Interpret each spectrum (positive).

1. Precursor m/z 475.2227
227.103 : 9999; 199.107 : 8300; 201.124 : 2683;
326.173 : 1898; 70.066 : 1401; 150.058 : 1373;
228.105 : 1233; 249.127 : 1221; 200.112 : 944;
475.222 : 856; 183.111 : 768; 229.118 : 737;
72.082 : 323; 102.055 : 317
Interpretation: C20H35N4O7S+; most likely C20H34N4O7S as [M+H]+. No structure assigned. Class: Polypeptides. Retention 148 s.
Ranked candidates for C20H34N4O7S [M+H]+: CSCCC(NC(=O)C(NC(=O)C(CCC(=O)O)NC(=O)C1CCCN1)C(C)C)C(=O)O (in silico) 23%; something else 77%
Assigned peaks: m/z 150.058 C5H12NO2S+; m/z 199.107 C9H15N2O3+; m/z 201.124 C9H17N2O3+; m/z 227.103 C10H15N2O4+; m/z 229.118 C10H17N2O4+; m/z 326.173 C12H28N3O5S+; m/z 475.222 C20H35N4O7S+ precursor

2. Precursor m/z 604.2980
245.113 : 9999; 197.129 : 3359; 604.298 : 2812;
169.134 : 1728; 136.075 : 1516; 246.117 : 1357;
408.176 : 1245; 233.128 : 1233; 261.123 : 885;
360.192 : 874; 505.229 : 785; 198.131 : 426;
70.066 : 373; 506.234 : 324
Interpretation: C29H42N5O9+; most likely C29H41N5O9 as [M+H]+. No structure assigned. Class: Polypeptides. Retention 191 s.
Ranked candidates for C29H41N5O9 [M+H]+: CC(C)C(N)C(=O)N1CCCC1C(=O)NC(Cc1ccc(O)cc1)C(=O)N1CCCC1C(=O)NC(CCC(=O)O)C(=O)O (in silico) 22%; something else 78%
Assigned peaks: m/z 136.075 C8H10NO+; m/z 169.134 C9H17N2O+; m/z 197.129 C10H17N2O2+; m/z 233.128 C13H17N2O2+; m/z 245.113 C10H17N2O5+; m/z 261.123 C14H17N2O3+; m/z 360.192 C19H26N3O4+; m/z 408.176 C19H26N3O7+; m/z 505.229 C24H33N4O8+ loss of C5H9NO; m/z 604.298 C29H42N5O9+ precursor

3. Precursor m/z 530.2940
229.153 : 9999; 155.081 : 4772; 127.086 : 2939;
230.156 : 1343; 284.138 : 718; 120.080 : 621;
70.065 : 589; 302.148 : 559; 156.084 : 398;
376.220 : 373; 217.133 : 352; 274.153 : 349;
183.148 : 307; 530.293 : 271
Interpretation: C27H40N5O6+; most likely C27H39N5O6 as [M+H]+. No structure assigned. Class: Polypeptides. Retention 251 s.
Ranked candidates for C27H39N5O6 [M+H]+: CCC(C)C(NC(=O)C1CCCN1C(=O)C(Cc1ccccc1)NC(=O)C1CCCN1C(=O)CN)C(=O)O 49%; CC(C)CC(NC(=O)C1CCCN1C(=O)C(Cc1ccccc1)NC(=O)C1CCCN1C(=O)CN)C(=O)O 21%; something else 30%
Assigned peaks: m/z 70.065 C4H8N+; m/z 127.086 C6H11N2O+; m/z 155.081 C7H11N2O2+; m/z 530.293 C27H40N5O6+ precursor

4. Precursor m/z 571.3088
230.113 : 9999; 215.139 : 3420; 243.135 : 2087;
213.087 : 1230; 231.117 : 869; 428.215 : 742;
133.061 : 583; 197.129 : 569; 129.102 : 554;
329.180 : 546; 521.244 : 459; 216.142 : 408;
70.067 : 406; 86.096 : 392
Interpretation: C25H43N6O9+; most likely C25H42N6O9 as [M+H]+. No structure assigned. Class: Polypeptides. Retention 179 s.
Ranked candidates for C25H42N6O9 [M+H]+: CCC(C)C(NC(=O)C(N)CCC(=O)O)C(=O)NC(C(=O)N1CCCC1C(=O)NC(CC(N)=O)C(=O)O)C(C)C 49%; something else 51%
Assigned peaks: m/z 129.102 C6H13N2O+; m/z 133.061 C4H9N2O3+; m/z 197.129 C10H17N2O2+; m/z 215.139 C10H19N2O3+; m/z 230.113 C9H16N3O4+; m/z 428.215 C18H30N5O7+

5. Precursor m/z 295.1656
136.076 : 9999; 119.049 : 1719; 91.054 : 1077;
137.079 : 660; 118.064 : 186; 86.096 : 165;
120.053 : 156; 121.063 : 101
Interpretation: H-Tyr-Leu-OH, CC(C)CC(NC(=O)C(N)Cc1ccc(O)cc1)C(=O)O or a close isomer (C15H22N2O4, [M+H]+). Class: Carboxylic acids and derivatives. Retention 123 s.
Ranked candidates for C15H22N2O4 [M+H]+: H-Tyr-Leu-OH, CC(C)CC(NC(=O)C(N)Cc1ccc(O)cc1)C(=O)O 41%; H-Tyr-Ile-OH, CCC(C)C(NC(=O)C(N)Cc1ccc(O)cc1)C(=O)O 9%; something else 50%
Assigned peaks: m/z 91.054 C7H7+; m/z 119.049 C8H7O+; m/z 136.076 C8H10NO+

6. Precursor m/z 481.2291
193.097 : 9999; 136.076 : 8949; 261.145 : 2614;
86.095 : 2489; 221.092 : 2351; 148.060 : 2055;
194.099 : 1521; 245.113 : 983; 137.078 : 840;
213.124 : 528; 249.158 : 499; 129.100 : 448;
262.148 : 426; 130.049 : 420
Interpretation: C22H33N4O8+; most likely C22H32N4O8 as [M+H]+. No structure assigned. Class: Polypeptides. Retention 180 s.
Ranked candidates for C22H32N4O8 [M+H]+: CC(C)CC(NC(=O)C(Cc1ccc(O)cc1)NC(=O)CN)C(=O)NC(CCC(=O)O)C(=O)O (in silico) 19%; CCC(C)C(NC(=O)C(Cc1ccc(O)cc1)NC(=O)CN)C(=O)NC(CCC(=O)O)C(=O)O (in silico) 3%; something else 78%
Assigned peaks: m/z 130.049 C5H8NO3+; m/z 136.076 C8H10NO+; m/z 148.060 C5H10NO4+; m/z 193.097 C10H13N2O2+; m/z 213.124 C10H17N2O3+; m/z 221.092 C11H13N2O3+; m/z 245.113 C10H17N2O5+; m/z 261.145 C11H21N2O5+

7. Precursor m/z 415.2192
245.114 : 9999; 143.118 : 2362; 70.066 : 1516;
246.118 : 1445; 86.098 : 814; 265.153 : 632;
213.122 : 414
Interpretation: C18H31N4O7+; most likely C18H30N4O7 as [M+H]+. No structure assigned. Class: Polypeptides. Retention 123 s.
Assigned peaks: m/z 70.066 C4H8N+; m/z 143.118 C7H15N2O+; m/z 213.122 C10H17N2O3+; m/z 245.114 C10H17N2O5+; m/z 265.153 C14H21N2O3+

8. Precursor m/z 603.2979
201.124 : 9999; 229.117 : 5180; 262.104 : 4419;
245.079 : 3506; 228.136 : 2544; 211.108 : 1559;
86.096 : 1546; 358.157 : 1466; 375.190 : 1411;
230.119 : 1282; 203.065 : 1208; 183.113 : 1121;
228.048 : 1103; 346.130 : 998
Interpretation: C25H43N6O11+; most likely C25H42N6O11 as [M+H]+. No structure assigned. Retention 130 s.
Assigned peaks: m/z 86.096 C5H12N+; m/z 183.113 C9H15N2O2+; m/z 201.124 C9H17N2O3+; m/z 211.108 C10H15N2O3+; m/z 229.117 C10H17N2O4+; m/z 245.079 C10H9N6O2+; m/z 262.104 C9H16N3O6+; m/z 358.157 C10H24N5O9+

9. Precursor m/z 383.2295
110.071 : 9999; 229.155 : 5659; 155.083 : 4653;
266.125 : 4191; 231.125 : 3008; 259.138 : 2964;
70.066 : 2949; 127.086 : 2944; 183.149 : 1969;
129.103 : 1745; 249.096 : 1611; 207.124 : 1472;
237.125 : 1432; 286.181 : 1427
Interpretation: C18H31N4O5+; most likely C18H30N4O5 as [M+H]+. No structure assigned. Class: Polypeptides. Retention 164 s.
Ranked candidates for C18H30N4O5 [M+H]+: CCC(C)C(NC(=O)C1CCCN1C(=O)CNC(=O)C1CCCN1)C(=O)O (in silico) 7%; CC(C)CC(NC(=O)C1CCCN1C(=O)CNC(=O)C1CCCN1)C(=O)O (in silico) 4%; something else 89%
Assigned peaks: m/z 70.066 C4H8N+; m/z 110.071 C5H8N3+; m/z 127.086 C6H11N2O+; m/z 129.103 C6H13N2O+; m/z 183.149 C10H19N2O+; m/z 207.124 C10H15N4O+; m/z 229.155 C11H21N2O3+; m/z 231.125 C14H17NO2+•; m/z 237.125 C15H15N3+•; m/z 266.125 C13H18N2O4+•

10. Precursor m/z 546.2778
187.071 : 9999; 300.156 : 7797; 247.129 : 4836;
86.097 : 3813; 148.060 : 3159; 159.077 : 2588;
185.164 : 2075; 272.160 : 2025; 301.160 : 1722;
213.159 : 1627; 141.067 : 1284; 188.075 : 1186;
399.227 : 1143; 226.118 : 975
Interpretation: C23H40N5O10+; most likely C23H39N5O10 as [M+H]+. No structure assigned. Retention 133 s.
Assigned peaks: m/z 86.097 C5H12N+; m/z 141.067 C6H9N2O2+; m/z 148.060 C5H10NO4+; m/z 159.077 C6H11N2O3+; m/z 187.071 C7H11N2O4+; m/z 226.118 C10H16N3O3+; m/z 247.129 C10H19N2O5+; m/z 272.160 C12H22N3O4+; m/z 300.156 C13H22N3O5+

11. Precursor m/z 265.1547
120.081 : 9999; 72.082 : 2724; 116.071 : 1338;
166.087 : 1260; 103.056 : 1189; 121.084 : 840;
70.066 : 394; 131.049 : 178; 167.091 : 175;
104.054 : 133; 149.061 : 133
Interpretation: Ion formula C14H21N2O3+; adduct and structure open. Class: Carboxylic acids and derivatives. Retention 123 s.
Assigned peaks: m/z 116.071 C5H10NO2+; m/z 166.087 C9H12NO2+ loss of C5H9NO

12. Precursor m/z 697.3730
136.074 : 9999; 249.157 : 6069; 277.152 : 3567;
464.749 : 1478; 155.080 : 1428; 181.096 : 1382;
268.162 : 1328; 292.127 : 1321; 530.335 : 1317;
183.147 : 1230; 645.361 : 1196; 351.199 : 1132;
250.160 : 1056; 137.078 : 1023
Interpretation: Formula C37H45FN10O3 ([M+H]+), rings plus double bonds: 20. No structure assigned. Retention 262 s.
Assigned peaks: m/z 155.080 C5H9N5O+•

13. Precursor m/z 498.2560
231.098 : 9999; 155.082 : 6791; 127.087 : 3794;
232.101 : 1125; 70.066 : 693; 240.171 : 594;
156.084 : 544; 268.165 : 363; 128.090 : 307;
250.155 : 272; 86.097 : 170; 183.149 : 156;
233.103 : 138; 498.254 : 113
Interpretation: Ion formula C22H36N5O8+; adduct and structure open. Class: Polypeptides. Retention 183 s.
Assigned peaks: m/z 70.066 C4H8N+; m/z 127.087 C6H11N2O+; m/z 155.082 C7H11N2O2+; m/z 231.098 C9H15N2O5+; m/z 240.171 C12H22N3O2+; m/z 498.254 C22H36N5O8+ precursor

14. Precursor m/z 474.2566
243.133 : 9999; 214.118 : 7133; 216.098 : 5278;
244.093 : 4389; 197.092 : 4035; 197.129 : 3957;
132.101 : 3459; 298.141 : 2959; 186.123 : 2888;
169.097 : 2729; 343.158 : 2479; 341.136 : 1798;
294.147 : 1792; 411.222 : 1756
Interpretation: C20H36N5O8+; most likely C20H35N5O8 as [M+H]+. No structure assigned. Retention 133 s.
Ranked candidates for C20H35N5O8 [M+H]+: CC(C)CC(NC(=O)C(CCC(=O)O)NC(=O)C(CC(N)=O)NC(=O)C(N)C(C)C)C(=O)O (in silico) 11%; CCC(C)C(NC(=O)C(CCC(=O)O)NC(=O)C(CC(N)=O)NC(=O)C(N)C(C)C)C(=O)O (in silico) 4%; something else 85%
Assigned peaks: m/z 132.101 C6H14NO2+; m/z 169.097 C8H13N2O2+; m/z 186.123 C8H16N3O2+; m/z 197.092 C9H13N2O3+; m/z 197.129 C10H17N2O2+; m/z 214.118 C9H16N3O3+; m/z 216.098 C8H14N3O4+; m/z 244.093 C9H14N3O5+; m/z 341.136 C15H21N2O7+; m/z 411.222 C19H31N4O6+ loss of CH5NO2

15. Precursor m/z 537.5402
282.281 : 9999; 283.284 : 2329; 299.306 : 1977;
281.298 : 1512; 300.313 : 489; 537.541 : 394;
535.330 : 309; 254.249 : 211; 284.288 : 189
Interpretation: C34H69N2O2+; most likely C34H68N2O2 as [M+H]+. No structure assigned. Class: Fatty Acyls. Retention 718 s.
Ranked candidates for C34H68N2O2 [M+H]+: N-[2-(hexadecanoylamino)ethyl]hexadecanamide, CCCCCCCCCCCCCCCC(=O)NCCNC(=O)CCCCCCCCCCCCCCC 55%; something else 45%
Assigned peaks: m/z 282.281 C18H36NO+; m/z 299.306 C18H39N2O+; m/z 537.541 C34H69N2O2+ precursor

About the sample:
Source given for the study: food metagenome
Instrument: maXis
Preparation in this study: Ethanol extraction of food and beverage samples; C18 reversed-phase UHPLC; Bruker maXis Impact Q-TOF; positive polarity LC-MS/MS with ramped collision energies.
Method: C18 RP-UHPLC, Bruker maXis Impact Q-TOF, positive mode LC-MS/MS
Extract: ethanol
Material: food and beverage
Dataset: Global Foodomics dataset 3500
Accession: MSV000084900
